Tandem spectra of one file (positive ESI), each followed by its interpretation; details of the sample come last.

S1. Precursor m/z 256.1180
87.0443 | 204 C4H7O2+
126.0552 | 484 C6H8NO2+
152.0710 | 194 C8H10NO2+
166.0872 | 167 C9H12NO2+ (C3H6O3 lost)
210.0772 | 242 C10H12NO4+ (C2H6O lost)
215.0578 | 196
220.0973 | 234 C12H14NO3+ (2 H2O lost)
238.0719 | 229
238.1069 | 497 C12H16NO4+ (H2O lost)
256.1188 | 999 C12H18NO5+ (precursor)
ID: Composition C12H18NO5+; not identified further. Estimated probability 0.98. RT = 32 s

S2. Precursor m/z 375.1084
123.0443 | 999 C7H7O2+
147.0444 | 124 C9H7O2+
163.0393 | 80 C9H7O3+
165.0551 | 104 C9H9O3+
177.0550 | 718 C10H9O3+
205.0502 | 303 C11H9O4+
207.0648 | 78 C11H11O4+
217.0493 | 95 C12H9O4+
223.0610 | 490 C11H11O5+
235.0601 | 224 C12H11O5+
ID: Composition C19H19O8+; not identified further. Estimated probability 0.98. RT = 34 s

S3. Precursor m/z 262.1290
72.0812 | 401 C4H10N+
84.0810 | 230 C5H10N+
85.0288 | 181 C4H5O2+
97.0286 | 205 C5H5O2+
118.0864 | 293 C5H12NO2+
130.0865 | 305 C6H12NO2+
198.1125 | 266 C10H16NO3+ (CH2O2 + H2O lost)
216.1236 | 999 C10H18NO4+ (CH2O2 lost)
244.1186 | 824 C11H18NO5+ (H2O lost)
262.1292 | 866 C11H20NO6+ (precursor)
ID: Composition C11H20NO6+; not identified further. Class: Carboxylic acids and derivatives. Estimated probability 1.00. RT = 22 s.
Candidates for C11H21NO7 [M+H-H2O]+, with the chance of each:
N-(1-Deoxy-1-fructosyl)valine, CC(C)C(NCC1(O)OC(CO)C(O)C1O)C(=O)O 0.15
CC(C)C(NCC(=O)C(O)C(O)C(O)CO)C(=O)O 0.10
N-(1-deoxy-fructopyranos-1-yl)-valine betaine, CC(C)C(NCC1(O)OCC(O)C(O)C1O)C(=O)O 0.04
not listed 0.71

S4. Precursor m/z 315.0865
112.1435 | 56
123.0442 | 684 C7H7O2+
147.0442 | 313 C9H7O2+
149.0597 | 57 C9H9O2+
163.0391 | 999 C9H7O3+
165.0547 | 234 C9H9O3+
205.0499 | 75 C11H9O4+
283.0950 | 94
315.0843 | 79 C17H15O6+ (precursor)
ID: Composition C17H15O6+; not identified further. Estimated probability 1.00. RT = 35 s

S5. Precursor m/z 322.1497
86.0968 | 338 C5H12N+
111.0443 | 155
128.1073 | 155 C7H14NO+
164.1076 | 111 C10H14NO+
210.1131 | 107 C11H16NO3+
240.1235 | 315 C12H18NO4+ (CH6O4 lost)
258.1340 | 999 C12H20NO5+ (CH2O2 + H2O lost)
276.1462 | 403
286.1292 | 776 C13H20NO6+ (2 H2O lost)
304.1401 | 689 C13H22NO7+ (H2O lost)
ID: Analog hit: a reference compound | CC(C)(C)C(N)C(=O)OCC(=O)C(O)C(O)C(O)CO | [M+H]+ | delta +27.9949 | +CO. Likely C13H23NO8, observed as [M+H]+. The formula is firmer than the structure. RT = 30 s

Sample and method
Species: Homo sapiens
Instrument: Q Exactive
Sample metadata: treatment: bacteriophage therapy with antibiotics; material: skin swab; extract: ethanol-water (1:1); time: day 32; clinical group: Staphylococcus aureus device infection; method: C18 reverse phase, positive ESI, Q Exactive
Title: Bacteriophage
Keywords: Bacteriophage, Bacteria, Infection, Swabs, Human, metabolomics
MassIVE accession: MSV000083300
